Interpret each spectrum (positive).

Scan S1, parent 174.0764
STRONG (33-100%): 128.0706 [C6H10NO2+ (loss of CH2O2)] 132.0655 [C5H10NO3+ (loss of C2H2O)] | MEDIUM (8-33%): 156.0656 [C7H10NO3+ (loss of H2O)] 114.0550 [C5H8NO2+ (loss of C2H4O2)] 96.0444 [C5H6NO+ (loss of C2H6O3)] 142.0500 [C6H8NO3+ (loss of CH4O)] 174.0763 [precursor] 86.0602 [C4H8NO+ (loss of C3H4O3)] 100.0393 [C4H6NO2+ (loss of C3H6O2)] 88.0758 [C4H10NO+ (loss of C3H2O3)] | WEAK (0-8%): 98.0602 [C5H8NO+ (loss of C2H4O3)] 126.0550 [C6H8NO2+ (loss of CH4O2)] 84.0445 [C4H6NO+ (loss of C3H6O3)] 97.0285 82.0291 112.0757 156.1022 100.0760 124.0394
Annotation: Likely formula C7H11NO4 ([M+H]+, ion C7H12NO4+). (p = 1.00). RT 0.9 min.

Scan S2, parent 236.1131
STRONG (33-100%): 159.0653 [C7H11O4+ (loss of C2H7NO2)] 126.0550 [C6H8NO2+] 218.1019 [C9H16NO5+ (loss of H2O)] 158.0814 [C7H12NO3+ (loss of C2H6O3)] 200.0917 [C9H14NO4+ (loss of 2 H2O)] | MEDIUM (8-33%): 176.0919 [C7H14NO4+ (loss of C2H4O2)] 141.0550 [C7H9O3+ (loss of C2H9NO3)] 98.0599 [C5H8NO+] 99.0441 [C5H7O2+] 111.0442 [C6H7O2+] 190.0862 140.0707 [C7H10NO2+ (loss of C2H8O4)] 204.0868 [C8H14NO5+ (loss of CH4O)] 182.0810 [C9H12NO3+ (loss of 3 H2O)] 218.0813 84.0444 [C4H6NO+] 116.0706 [C5H10NO2+] 138.0550 [C7H8NO2+ (loss of C2H10O4)] 168.0657 [C8H10NO3+ (loss of CH8O3)] 97.0282 [C5H5O2+] | WEAK (0-8%): 113.0594 [C6H9O2+] 144.0654 [C6H10NO3+ (loss of C3H8O3)]
Annotation: Likely formula C9H17NO6 ([M+H]+, ion C9H18NO6+). (p = 0.86). RT 0.9 min.

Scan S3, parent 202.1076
STRONG (33-100%): 202.1068 [precursor] 98.0601 [C5H8NO+] 140.0705 [C7H10NO2+ (loss of C2H6O2)] 142.0863 [C7H12NO2+ (loss of C2H4O2)] 128.0705 [C6H10NO2+ (loss of C3H6O2)] | MEDIUM (8-33%): 125.0597 [C7H9O2+ (loss of C2H7NO2)] 99.0440 [C5H7O2+] 184.0969 [C9H14NO3+ (loss of H2O)] 166.0864 [C9H12NO2+ (loss of 2 H2O)] 124.0757 [C7H10NO+ (loss of C2H6O3)] 111.0441 [C6H7O2+ (loss of C3H9NO2)] 158.0813 [C7H12NO3+ (loss of C2H4O)] 110.0601 [C6H8NO+ (loss of C3H8O3)] 84.0445 [C4H6NO+] 170.0812 [C8H12NO3+ (loss of CH4O)] 184.0732 [C9H12O4+•] 97.0648 [C6H9O+] 86.0600 [C4H8NO+] 126.0549 [C6H8NO2+ (loss of C3H8O2)] 83.0492 [C5H7O+] 152.0699 [C8H10NO2+ (loss of CH6O2)] | WEAK (0-8%): 82.0651 [C5H8N+]
Annotation: Composition C9H16NO4+; not identified further. (p = 1.00). RT 0.9 min.

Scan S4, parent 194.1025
STRONG (33-100%): 127.0390 [C6H7O3+ (loss of CH9NO2)] 99.0441 [C5H7O2+ (loss of C2H9NO3)] 85.0285 [C4H5O2+] 101.0234 [C4H5O3+ (loss of C3H11NO2)] 159.0652 [C7H11O4+ (loss of H2O + NH3)] | MEDIUM (8-33%): 145.0496 [C6H9O4+ (loss of CH7NO)] 129.0546 [C6H9O3+ (loss of CH7NO2)] 97.0285 [C5H5O2+ (loss of C2H11NO3)] 141.0546 [C7H9O3+ (loss of 2 H2O + NH3)] 113.0598 [C6H9O2+ (loss of CH7NO3)] 81.0336 [C5H5O+] 115.0391 [C5H7O3+ (loss of C2H9NO2)] 111.0441 [C6H7O2+ (loss of CH9NO3)] | WEAK (0-8%): 87.0439 [C4H7O2+] 177.0766 [C7H13O5+ (loss of NH3)] 135.0440 109.0283 [C6H5O2+ (loss of CH11NO3)] 101.0599 [C5H9O2+ (loss of C2H7NO3)] 85.0651 83.0493 162.0769 170.9731
Annotation: Likely formula C7H12O5 ([M+NH4]+, ion C7H16NO5+). (p = 0.98). RT 0.9 min.

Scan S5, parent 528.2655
STRONG (33-100%): 192.1230 [C8H18NO4+] 99.0441 [C5H7O2+] 528.2676 [precursor] | MEDIUM (8-33%): 85.0286 [C4H5O2+] 111.0440 [C6H7O2+] 159.0651 [C7H11O4+] 338.1811 [C14H28NO8+] 118.0861 [C5H12NO2+] 173.0810 [C8H13O4+] 160.0969 [C7H14NO3+] 98.0602 [C5H8NO+] | WEAK (0-8%): 174.1126 [C8H16NO3+] 142.0863 [C7H12NO2+] 113.0595 [C6H9O2+] 97.0283 [C5H5O2+] 81.0336 87.0440 75.0441 100.0757 83.0493 192.0866 95.0495
Annotation: Likely formula C22H41NO13 ([M+H]+, ion C22H42NO13+). Class: Organooxygen compounds. (p = 0.94). RT 0.9 min.

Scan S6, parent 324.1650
STRONG (33-100%): 306.1557 [C13H24NO7+ (loss of H2O)] 130.0863 [C6H12NO2+] 292.1389 [C12H22NO7+ (loss of CH4O)] | MEDIUM (8-33%): 87.0440 [C4H7O2+] 307.1295 98.0601 [C5H8NO+] 274.1282 [C12H20NO6+ (loss of CH6O2)] 138.0549 [C7H8NO2+] 111.0443 [C6H7O2+] 288.1431 [C13H22NO6+ (loss of 2 H2O)] 306.0989 116.0704 [C5H10NO2+] 307.0962 113.0599 [C6H9O2+] 238.1073 [C12H16NO4+ (loss of CH10O4)] 168.0657 [C8H10NO3+] 137.0600 [C8H9O2+] 88.0758 [C4H10NO+] 85.0286 [C4H5O2+] 126.0549 [C6H8NO2+] 95.0495 [C6H7O+] 131.0704 [C6H11O3+]
Annotation: Composition C13H26NO8+; not identified further. (p = 1.00). RT 0.9 min.

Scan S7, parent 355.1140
STRONG (33-100%): 355.1134 [precursor] 337.1036 [C15H17N2O7+ (loss of H2O)] | MEDIUM (8-33%): 319.0933 [C15H15N2O6+ (loss of 2 H2O)] 291.0969 [C14H15N2O5+ (loss of CH2O2 + H2O)] 275.1035 [C14H15N2O4+ (loss of CH4O4)] 337.1423 | WEAK (0-8%): 293.1124 [C14H17N2O5+ (loss of CH2O3)] 309.1076 [C14H17N2O6+ (loss of CH2O2)] 247.1071 [C13H15N2O3+] 229.0975 [C13H13N2O2+] 337.0627 263.1024 [C13H15N2O4+ (loss of C2H4O4)] 273.0875 [C14H13N2O4+ (loss of CH6O4)] 338.0930 311.1234 [C14H19N2O6+ (loss of CO2)] 257.0918 [C14H13N2O3+ (loss of CH6O5)] 245.0934 [C13H13N2O3+] 128.0710 122.0716 277.0812 295.0923 84.0808
Annotation: Likely formula C15H18N2O8 ([M+H]+, ion C15H19N2O8+). (p = 0.87). RT 1.0 min.
Ranked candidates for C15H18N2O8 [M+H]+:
- O=C(O)CCCC(NC=CC1=CC(C(=O)O)=NC(C(=O)O)C1)C(=O)O (in silico): 8%
- Nc1c(CC(=O)O)c(N)c(CC(=O)O)c(CC(=O)O)c1CCC(=O)O: 4%
- Nc1c(CCC(=O)O)c(CC(=O)O)c(N)c(CC(=O)O)c1CC(=O)O: 3%
- something else: 85%

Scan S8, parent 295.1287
STRONG (33-100%): 295.1298 [precursor] | MEDIUM (8-33%): 102.0914 [C5H12NO+] 277.0817 277.1182 [C14H17N2O4+ (loss of H2O)] | WEAK (0-8%): 146.0815 [C6H12NO3+] 251.1384 [C13H19N2O3+ (loss of CO2)] 249.1237 [C13H17N2O3+ (loss of CH2O2)] 251.1024 [C12H15N2O4+ (loss of C2H4O)] 278.1033 [C14H16NO5+ (loss of NH3)] 259.0717 277.1483 233.1285 [C13H17N2O2+ (loss of CH2O3)] 233.0919 [C12H13N2O3+ (loss of C2H6O2)] 249.0866 [C12H13N2O4+ (loss of C2H6O)] 138.0551 [C7H8NO2+] 259.1071 [C14H15N2O3+ (loss of 2 H2O)] 232.0968 [C13H14NO3+ (loss of CH5NO2)] 140.0702 [C7H10NO2+] 231.1117 148.0757 [C9H10NO+] 234.0766 [C12H12NO4+ (loss of C2H7NO)] 215.1186 [C13H15N2O+ (loss of CH4O4)]
Annotation: Composition C14H19N2O5+; not identified further. (p = 0.99). RT 1.0 min.

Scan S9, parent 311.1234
STRONG (33-100%): 311.1245 [precursor] 293.1127 [C14H17N2O5+ (loss of H2O)] | MEDIUM (8-33%): 275.1026 [C14H15N2O4+ (loss of 2 H2O)] | WEAK (0-8%): 247.1095 231.1120 [C13H15N2O2+ (loss of CH4O4)] 265.1182 [C13H17N2O4+ (loss of CH2O2)] 249.1233 [C13H17N2O3+ (loss of CH2O3)] 293.1500 294.0978 [C14H16NO6+ (loss of NH3)] 203.1187 [C12H15N2O+] 267.1341 [C13H19N2O4+ (loss of CO2)] 257.0934 [C14H13N2O3+ (loss of 3 H2O)] 248.1288 293.0788 221.1281 [C12H17N2O2+ (loss of C2H2O4)] 249.0878 265.1551 233.0920 110.0604 275.0704 294.1367 275.1303
Annotation: Likely formula C14H18N2O6 ([M+H]+, ion C14H19N2O6+). (p = 0.89). RT 1.1 min.
Ranked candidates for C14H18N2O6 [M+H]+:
- O=C(O)CCCNC1=CC(=O)C(NCCCC(=O)O)=CC1=O: 14%
- O=C(O)CCCCNC=CC1=CC(C(=O)O)=NC(C(=O)O)C1 (in silico): 6%
- something else: 80%

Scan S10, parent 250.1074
STRONG (33-100%): 250.1075 [precursor] | MEDIUM (8-33%): 232.0970 [C13H14NO3+ (loss of H2O)] 124.0758 [C7H10NO+] 204.1016 [C12H14NO2+ (loss of CH2O2)] | WEAK (0-8%): 232.1354 111.0439 [C6H7O2+] 206.1171 [C12H16NO2+ (loss of CO2)] 186.0914 [C12H12NO+ (loss of CH2O2 + H2O)] 190.0865 [C11H12NO2+ (loss of C2H4O2)] 222.1105 188.1069 [C12H14NO+ (loss of CH2O3)] 126.0548 [C6H8NO2+] 233.0940 208.9549 98.0598 [C5H8NO+] 141.0549 [C7H9O3+] 226.9219 84.0444 [C4H6NO+] 127.0388 [C6H7O3+] 140.0706 [C7H10NO2+] 168.0658 [C8H10NO3+ (loss of C5H6O)] 113.0596 [C6H9O2+]
Annotation: Composition C13H16NO4+; not identified further. (p = 0.99). RT 1.1 min.

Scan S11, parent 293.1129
STRONG (33-100%): 293.1142 [precursor] | MEDIUM (8-33%): 249.1233 [C13H17N2O3+ (loss of CO2)] 231.1125 [C13H15N2O2+ (loss of CH2O3)] 275.1032 [C14H15N2O4+ (loss of H2O)] | WEAK (0-8%): 247.1068 [C13H15N2O3+ (loss of CH2O2)] 275.1399 127.0391 [C6H7O3+] 215.0816 [C12H11N2O2+ (loss of C2H6O3)] 87.0441 [C4H7O2+] 165.0546 [C9H9O3+] 99.0439 [C5H7O2+] 139.0386 [C7H7O3+] 257.0938 137.0604 [C8H9O2+] 249.1511 265.1185 [C13H17N2O4+ (loss of CO)] 247.1467 233.1036 203.1192 189.1022 176.1075 110.0601
Annotation: Composition C14H17N2O5+; not identified further. (p = 1.00). RT 1.2 min.

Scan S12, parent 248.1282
STRONG (33-100%): 248.1277 [precursor] | WEAK (0-8%): 230.1180 [C14H16NO2+ (loss of H2O)] 224.9269 202.0857 [C12H12NO2+ (loss of C2H6O)] 202.1229 [C13H16NO+ (loss of CH2O2)] 198.0754 220.0969 [C12H14NO3+ (loss of C2H4)] 184.0760 [C12H10NO+ (loss of C2H8O2)] 188.1068 [C12H14NO+ (loss of C2H4O2)] 158.0960 [C11H12N+ (loss of C3H6O3)] 170.0803 [C8H12NO3+ (loss of C6H6)]
Annotation: Composition C14H18NO3+; not identified further. (p = 0.96). RT 1.2 min.
Ranked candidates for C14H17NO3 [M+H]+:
- 4-(2,6-diethylanilino)-4-oxobut-2-enoic acid, CCc1cccc(CC)c1NC(=O)C=CC(=O)O: 28%
- something else: 72%

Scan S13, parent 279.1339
STRONG (33-100%): 279.1356 [precursor] | MEDIUM (8-33%): 261.1237 [C14H17N2O3+ (loss of H2O)] 261.0875 | WEAK (0-8%): 149.0236 [C8H5O3+] 235.1085 [C12H15N2O3+ (loss of C2H4O)] 243.1125 [C14H15N2O2+ (loss of 2 H2O)] 233.0928 [C12H13N2O3+ (loss of C2H6O)] 233.1294 [C13H17N2O2+ (loss of CH2O2)] 217.0973 [C12H13N2O2+ (loss of C2H6O2)] 235.1443 [C13H19N2O2+ (loss of CO2)] 262.1063 [C14H16NO4+ (loss of NH3)] 220.1344 [C13H18NO2+ (loss of CHNO2)] 234.0750 99.0439 [C5H7O2+] 202.1081 [C9H16NO4+ (loss of C5H3N)] 243.0783 173.0953 [C12H13O+] 219.0781 234.1144 167.9992 185.1290 216.0670
Annotation: Composition C14H19N2O4+; not identified further. (p = 0.95). RT 1.2 min.

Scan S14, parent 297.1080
STRONG (33-100%): 297.1083 [precursor] 279.0973 [C13H15N2O5+ (loss of H2O)] | MEDIUM (8-33%): 279.1335 261.0872 [C13H13N2O4+ (loss of 2 H2O)] 122.0712 225.1359 251.1035 [C12H15N2O4+ (loss of CH2O2)] 261.1225 226.1190 233.0921 [C12H13N2O3+ (loss of CH2O2 + H2O)] 235.1079 [C12H15N2O3+ (loss of CH2O3)] | WEAK (0-8%): 233.1288 237.1237 190.0860 [C11H12NO2+] 189.1026 [C11H13N2O+] 208.0968 [C11H14NO3+ (loss of C2H3NO3)] 207.1135 [C11H15N2O2+ (loss of C2H2O4)] 205.0978 [C11H13N2O2+ (loss of C2H4O4)] 253.1179 [C12H17N2O4+ (loss of CO2)] 136.0756 [C8H10NO+] 280.1231 252.0854
Annotation: Composition C13H17N2O6+; not identified further. (p = 1.00). RT 1.3 min.

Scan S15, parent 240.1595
STRONG (33-100%): 240.1592 [precursor] | WEAK (0-8%): 222.1485 [C13H20NO2+ (loss of H2O)] 222.0737 180.1378 [C11H18NO+ (loss of C2H4O2)] 181.0967 194.1171 [C11H16NO2+ (loss of C2H6O)] 222.1127 194.0812 223.1086 127.0865 166.1230 [C10H16NO+ (loss of C3H6O2)] 180.1018 [C10H14NO2+ (loss of C3H8O)] 152.0705 [C8H10NO2+ (loss of C5H12O)] 194.1531 [C12H20NO+ (loss of CH2O2)] 111.0435 [C6H7O2+] 150.0912 [C9H12NO+ (loss of C4H10O2)] 212.1277 [C11H18NO3+ (loss of C2H4)] 182.1172 [C10H16NO2+ (loss of C3H6O)] 178.0851 204.0660 124.0758 [C7H10NO+] 181.1458
Annotation: Composition C13H22NO3+; not identified further. (p = 0.94). RT 1.3 min.

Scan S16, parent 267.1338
STRONG (33-100%): 267.1352 [precursor] | MEDIUM (8-33%): 249.1235 [C13H17N2O3+ (loss of H2O)] | WEAK (0-8%): 249.0883 221.1293 [C12H17N2O2+ (loss of CH2O2)] 231.1134 [C13H15N2O2+ (loss of 2 H2O)] 221.0923 [C11H13N2O3+ (loss of C2H6O)] 205.1337 [C12H17N2O+ (loss of CH2O3)] 203.1189 [C12H15N2O+ (loss of CH2O2 + H2O)] 250.1073 [C13H16NO4+ (loss of NH3)] 205.0978 [C11H13N2O2+ (loss of C2H6O2)] 124.0759 [C7H10NO+] 120.0808 [C8H10N+] 179.0829 150.0913 [C9H12NO+] 208.0965 [C11H14NO3+ (loss of C2H5NO)] 147.0803 [C10H11O+] 138.0913 [C8H12NO+] 121.0649 [C8H9O+] 222.1118 [C12H16NO3+ (loss of CH3NO)] 207.0788 250.0727 95.0857 [C7H11+]
Annotation: Composition C13H19N2O4+; not identified further. (p = 0.97). RT 1.4 min.

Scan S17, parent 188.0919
STRONG (33-100%): 128.0707 [C6H10NO2+ (loss of C2H4O2)] 146.0813 [C6H12NO3+ (loss of C2H2O)] 114.0551 [C5H8NO2+ (loss of C3H6O2)] 156.0657 [C7H10NO3+ (loss of CH4O)] | MEDIUM (8-33%): 86.0602 [C4H8NO+] 96.0445 [C5H6NO+ (loss of C3H8O3)] 188.0918 [precursor] | WEAK (0-8%): 82.0289 129.0546 142.0498 98.0600 170.0813 126.0550 84.0446 111.0441 132.0656 87.0444 142.0864
Annotation: Composition C8H14NO4+; not identified further. (p = 1.00). RT 1.5 min.

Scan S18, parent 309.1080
STRONG (33-100%): 309.1082 [precursor] 291.0975 [C14H15N2O5+ (loss of H2O)] | MEDIUM (8-33%): 291.1339 273.0869 [C14H13N2O4+ (loss of 2 H2O)] 263.1028 [C13H15N2O4+ (loss of CH2O2)] 277.0820 [C13H13N2O5+ (loss of CH4O)] 292.0820 [C14H14NO6+ (loss of NH3)] | WEAK (0-8%): 247.1086 [C13H15N2O3+ (loss of CH2O3)] 245.0939 259.0716 [C13H11N2O4+ (loss of CH6O2)] 273.1227 174.0549 [C10H8NO2+] 127.0503 [C5H7N2O2+] 263.1409 264.1244 246.0759 [C13H12NO4+ (loss of CH5NO2)] 292.1374 220.0974 [C12H14NO3+ (loss of C2H3NO3)] 265.1176 [C13H17N2O4+ (loss of CO2)] 274.0712 [C14H12NO5+ (loss of H2O + NH3)] 245.1288 291.1689
Annotation: Composition C14H17N2O6+; not identified further. (p = 1.00). RT 1.6 min.

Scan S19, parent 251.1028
STRONG (33-100%): 251.1030 [precursor] | MEDIUM (8-33%): 233.0922 [C12H13N2O3+ (loss of H2O)] 189.1024 [C11H13N2O+ (loss of CH2O3)] | WEAK (0-8%): 161.1075 [C10H13N2+ (loss of C2H2O4)] 207.1131 [C11H15N2O2+ (loss of CO2)] 233.1273 205.0980 [C11H13N2O2+ (loss of CH2O2)] 215.0822 [C12H11N2O2+ (loss of 2 H2O)] 234.0772 [C12H12NO4+ (loss of NH3)] 206.0819 [C11H12NO3+ (loss of CH3NO)] 163.0756 [C10H11O2+ (loss of C2H4N2O2)] 233.0574 190.0862 [C11H12NO2+ (loss of CH3NO2)] 163.0872 [C9H11N2O+ (loss of C3H4O3)] 187.0872 [C11H11N2O+ (loss of CH2O2 + H2O)] 162.0919 167.0813 205.1344 110.0602
Annotation: Composition C12H15N2O4+; not identified further. (p = 1.00). RT 1.7 min.

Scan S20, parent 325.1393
STRONG (33-100%): 325.1405 [precursor] | MEDIUM (8-33%): 307.1288 [C15H19N2O5+ (loss of H2O)] 307.0912 | WEAK (0-8%): 279.1337 [C14H19N2O4+ (loss of CH2O2)] 289.1172 [C15H17N2O4+ (loss of 2 H2O)] 261.1230 [C14H17N2O3+ (loss of CH2O2 + H2O)] 308.1167 262.1074 [C14H16NO4+ (loss of CH5NO2)] 279.0974 [C13H15N2O5+ (loss of C2H6O)] 290.1030 [C15H16NO5+ (loss of H2O + NH3)] 140.0709 [C7H10NO2+] 262.0719 [C13H12NO5+ (loss of C2H9NO)] 308.0771 177.0911 [C11H13O2+] 265.1166 124.0758 [C7H10NO+] 261.0861 [C13H13N2O4+ (loss of C2H8O2)] 110.0604 [C6H8NO+] 280.1188 [C14H18NO5+ (loss of CH3NO)] 263.1034 [C13H15N2O4+ (loss of C2H6O2)] 247.1088 [C13H15N2O3+ (loss of C2H6O3)] 289.0847
Annotation: Composition C15H21N2O6+; not identified further. (p = 0.99). RT 1.7 min.

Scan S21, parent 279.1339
STRONG (33-100%): 279.1353 [precursor] | MEDIUM (8-33%): 261.1228 [C14H17N2O3+ (loss of H2O)] | WEAK (0-8%): 261.0897 149.0233 [C8H5O3+] 262.1079 [C14H16NO4+ (loss of NH3)] 233.1290 [C13H17N2O2+ (loss of CH2O2)] 233.0933 235.1085 [C12H15N2O3+ (loss of C2H4O)] 217.0978 [C12H13N2O2+ (loss of C2H6O2)] 217.1339 [C13H17N2O+ (loss of CH2O3)] 235.1444 [C13H19N2O2+ (loss of CO2)] 234.1132 [C13H16NO3+ (loss of CH3NO)] 219.1146 216.1017 [C13H14NO2+ (loss of CH5NO2)] 219.0777 243.1136 [C14H15N2O2+ (loss of 2 H2O)] 202.1077 [C9H16NO4+ (loss of C5H3N)] 216.0665 [C12H10NO3+ (loss of C2H9NO)] 191.1176 [C11H15N2O+ (loss of C3H4O3)] 244.0972 [C14H14NO3+ (loss of H2O + NH3)] 179.0816 [C9H11N2O2+] 99.0441 [C5H7O2+]
Annotation: Composition C14H19N2O4+; not identified further. (p = 0.95). RT 1.7 min.

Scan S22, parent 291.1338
STRONG (33-100%): 291.1347 [precursor] | MEDIUM (8-33%): 273.1228 [C15H17N2O3+ (loss of H2O)] | WEAK (0-8%): 273.0869 247.1085 [C13H15N2O3+ (loss of C2H4O)] 245.1293 [C14H17N2O2+ (loss of CH2O2)] 229.0974 [C13H13N2O2+ (loss of C2H6O2)] 245.0918 [C13H13N2O3+ (loss of C2H6O)] 247.1441 [C14H19N2O2+ (loss of CO2)] 255.0778 274.1445 273.0533 161.1077 [C10H13N2+] 263.1396 [C14H19N2O3+ (loss of CO)] 95.0494 [C6H7O+] 205.0979 [C11H13N2O2+ (loss of C4H6O2)] 179.0820 [C9H11N2O2+] 109.0650 [C7H9O+] 273.1533 228.1038 249.1465 229.1342 [C14H17N2O+ (loss of CH2O3)] 263.1032 [C13H15N2O4+ (loss of C2H4)]
Annotation: Composition C15H19N2O4+; not identified further. (p = 0.99). RT 1.9 min.

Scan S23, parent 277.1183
STRONG (33-100%): 277.1190 [precursor] | MEDIUM (8-33%): 259.1079 [C14H15N2O3+ (loss of H2O)] 231.1136 [C13H15N2O2+ (loss of CH2O2)] | WEAK (0-8%): 260.0915 [C14H14NO4+ (loss of NH3)] 213.1031 [C13H13N2O+ (loss of CH2O2 + H2O)] 233.1285 [C13H17N2O2+ (loss of CO2)] 260.1280 215.1184 [C13H15N2O+ (loss of CH2O3)] 214.0863 [C13H12NO2+ (loss of CH5NO2)] 242.0809 [C14H12NO3+ (loss of H2O + NH3)] 259.1450 245.0918 [C13H13N2O3+ (loss of CH4O)] 259.0699 249.1241 [C13H17N2O3+ (loss of CO)] 233.1656 232.0971 [C13H14NO3+ (loss of CH3NO)] 216.1021 [C13H14NO2+ (loss of CH3NO2)] 186.0924 [C12H12NO+ (loss of C2H5NO3)] 217.0977 [C12H13N2O2+ (loss of C2H4O2)] 232.1332 241.0968 [C14H13N2O2+ (loss of 2 H2O)] 174.0552 [C10H8NO2+]
Annotation: Composition C14H17N2O4+; not identified further. (p = 1.00). RT 1.9 min.

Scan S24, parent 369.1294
STRONG (33-100%): 369.1284 [precursor] 351.1190 [C16H19N2O7+ (loss of H2O)] | MEDIUM (8-33%): 333.1055 352.0998 305.1102 [C12H19NO8+•] 323.1246 [C15H19N2O6+ (loss of CH2O2)] 319.0926 [C15H15N2O6+ (loss of CH6O2)] 351.1577 307.1287 [C15H19N2O5+ (loss of CH2O3)] 334.0939 [C16H16NO7+ (loss of H2O + NH3)] 309.1071 [C14H17N2O6+ (loss of C2H4O2)] 247.1082 [C13H15N2O3+] 337.1034 [C15H17N2O7+ (loss of CH4O)] 333.1447 | WEAK (0-8%): 279.1339 [C14H19N2O4+ (loss of C2H2O4)] 334.1311 291.0977 [C14H15N2O5+ (loss of C2H6O3)] 122.0715 262.1066 [C14H16NO4+] 305.1456 289.1180 [C15H17N2O4+ (loss of CH4O4)] 273.0873 [C14H13N2O4+ (loss of C2H8O4)]
Annotation: Composition C16H21N2O8+; not identified further. (p = 0.94). RT 1.9 min.

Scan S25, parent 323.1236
STRONG (33-100%): 323.1241 [precursor] | MEDIUM (8-33%): 305.1127 [C15H17N2O5+ (loss of H2O)] 287.1022 [C15H15N2O4+ (loss of 2 H2O)] 277.1179 [C14H17N2O4+ (loss of CH2O2)] 261.1225 [C14H17N2O3+ (loss of CH2O3)] | WEAK (0-8%): 305.1493 306.0945 243.1135 [C14H15N2O2+ (loss of CH4O4)] 259.1087 [C14H15N2O3+ (loss of CH2O2 + H2O)] 122.0601 [C7H8NO+] 279.1342 [C14H19N2O4+ (loss of CO2)] 291.0985 [C14H15N2O5+ (loss of CH4O)] 278.1024 [C14H16NO5+ (loss of CH3NO)] 263.1020 [C13H15N2O4+ (loss of C2H4O2)] 305.0755 233.1288 [C13H17N2O2+ (loss of C2H2O4)] 216.1019 [C13H14NO2+] 218.0810 [C12H12NO3+] 232.0963 [C13H14NO3+ (loss of C2H5NO3)] 260.0920 [C14H14NO4+ (loss of CH5NO2)] 295.1297 [C14H19N2O5+ (loss of CO)] 164.0708 [C9H10NO2+]
Annotation: Composition C15H19N2O6+; not identified further. (p = 0.99). RT 1.9 min.

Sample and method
Source given for the study: environmental samples
Mass spectrometer: Q Exactive
Preparation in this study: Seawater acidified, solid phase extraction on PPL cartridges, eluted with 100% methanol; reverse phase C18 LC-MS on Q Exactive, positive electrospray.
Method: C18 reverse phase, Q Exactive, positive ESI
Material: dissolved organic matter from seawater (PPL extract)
Extract: solid phase extraction (PPL), methanol
Project: Lab ETNP 2017 and 2018
